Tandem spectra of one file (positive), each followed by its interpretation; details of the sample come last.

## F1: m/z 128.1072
strong (>30%): 128.1071 [C7H14NO+ (precursor)]
medium (5-30%): 55.0551 [C4H7+ loss of C3H7NO] 57.0708 [C4H9+ loss of C3H5NO] 85.1018 [C6H13+ loss of HNCO]
weak (<5%): 58.0659 [C3H8N+ loss of C4H6O] 63.0503 69.0706 [C5H9+ loss of C2H5NO] 74.0971 [C4H12N+ loss of C3H2O] 83.0861 [C6H11+ loss of CH3NO] 110.0967 [C7H12N+ loss of H2O]
Interpretation: The ion is C7H14NO+. (p = 0.93). Eluted at 5.0 min.

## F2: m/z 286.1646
strong (>30%): 99.0444 [C5H7O2+] 153.0909 [C9H13O2+] 205.1222 [C13H17O2+ loss of CH7NO3] 215.1067 [C14H15O2+ loss of H9NO3] 233.1167 [C14H17O3+ loss of 2 H2O + NH3] 251.1273 [C14H19O4+ loss of H2O + NH3]
medium (5-30%): 100.1125 135.0806 [C9H11O+] 187.1120 [C13H15O+ loss of CH9NO4] 223.1331 [C13H19O3+ loss of CH5NO2]
Interpretation: The ion is C14H24NO5+. (p = 1.00). Eluted at 4.0 min.

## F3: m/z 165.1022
strong (>30%): 105.0338 [C7H5O+ loss of C2H8N2] 137.1071 [C8H13N2+ loss of CO] 165.1022 [C9H13N2O+ (precursor)]
medium (5-30%): 93.0578 [C6H7N+•] 98.0605 [C5H8NO+ loss of C4H5N] 100.0249 118.0351 122.0965 [C8H12N+ loss of HNCO] 148.0759 [C9H10NO+ loss of NH3] 149.0598
Interpretation: The ion is C9H13N2O+. (p = 0.92). Eluted at 3.6 min.

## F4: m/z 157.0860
strong (>30%): 97.0651 [C6H9O+ loss of C2H4O2] 139.0753 [C8H11O2+ loss of H2O]
medium (5-30%): 53.0395 [C4H5+] 58.0660 95.0495 [C6H7O+ loss of C2H6O2] 95.0861 [C7H11+ loss of CH2O3] 105.0450 125.0026 126.1278 141.0003
Interpretation: Likely formula C8H12O3 ([M+H]+, ion C8H13O3+). (p = 0.94). Eluted at 4.6 min.
Structure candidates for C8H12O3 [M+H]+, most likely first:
6-(2-oxopropyl)oxan-2-one, CC(=O)CC1CCCC(=O)O1: 10%
other: 90%

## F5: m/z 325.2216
strong (>30%): 57.0344 [C3H5O+] 59.0500 [C3H7O+] 73.0291 [C3H5O2+] 75.0447 [C3H7O2+] 115.0756 [C6H11O2+] 133.0858 [C6H13O3+]
medium (5-30%): 97.0653 [C6H9O+] 99.0811 [C6H11O+] 100.1126 113.0599 [C6H9O2+]
Interpretation: Likely formula C15H32O7 ([M+H]+, ion C15H33O7+). (p = 0.91). Eluted at 4.0 min.
Structure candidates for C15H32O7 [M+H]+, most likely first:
CC(O)COCC(COCC(C)OCC(C)O)OCC(C)O: 12%
CC(O)COC(C)COCC(O)COC(C)COC(C)CO: 5%
other: 83%

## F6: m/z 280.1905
strong (>30%): 58.0660 [C3H8N+] 149.0233 [C8H5O3+]
medium (5-30%): 57.0708 [C4H9+] 110.0967 [C7H12N+] 135.0440 [C8H7O2+] 150.0266 201.1275 [C14H17O+ loss of C2H9NO2] 262.1799 [C16H24NO2+ loss of H2O] 280.1901 [C16H26NO3+ (precursor)]
weak (<5%): 263.1829
Interpretation: The ion is C16H26NO3+. (p = 1.00). Eluted at 4.1 min.
Structure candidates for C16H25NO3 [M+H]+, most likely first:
Tramadol N-Oxide, COc1cccc(C2(O)CCCCC2C[N+](C)(C)[O-])c1: 16%
other: 84%

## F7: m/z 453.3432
strong (>30%): 100.1124 [C6H14N+] 209.1644 [C12H21N2O+] 322.2487 [C18H32N3O2+] 435.3326 [C24H43N4O3+ loss of H2O] 453.3428 [C24H45N4O4+ (precursor)]
medium (5-30%): 96.0811 [C6H10N+] 114.0916 [C6H12NO+] 226.1914 [C12H24N3O+] 228.1589 [C12H22NO3+] 436.3343
Interpretation: The ion is C24H45N4O4+. (p = 0.98). Eluted at 3.8 min.

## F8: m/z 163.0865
strong (>30%): 135.0916 [C8H11N2+ loss of CO] 163.0865 [C9H11N2O+ (precursor)]
medium (5-30%): 57.0708 68.0502 [C4H6N+ loss of C5H5NO] 89.0602 96.0448 [C5H6NO+ loss of C4H5N] 100.0247 118.0350 121.0763 [C7H9N2+ loss of C2H2O] 136.0951
Interpretation: The ion is C9H11N2O+. (p = 0.96). Eluted at 3.6 min.
Structure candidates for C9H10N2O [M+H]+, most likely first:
4-(2-formylpyrrol-1-yl)butanenitrile, N#CCCCn1cccc1C=O: 8%
4-(5-formyl-1H-pyrrol-2-yl)butanenitrile, N#CCCCc1ccc(C=O)[nH]1: 4%
bis(1H-pyrrol-2-yl)methanol, OC(c1ccc[nH]1)c1ccc[nH]1: 3%
other: 85%

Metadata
Species named by the depositors: Water
Preparation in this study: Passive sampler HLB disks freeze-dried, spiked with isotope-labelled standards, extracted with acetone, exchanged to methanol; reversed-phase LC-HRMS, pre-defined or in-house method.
Material: drinking water passive sampler extract
Method: in-house method, reversed-phase LC-HRMS
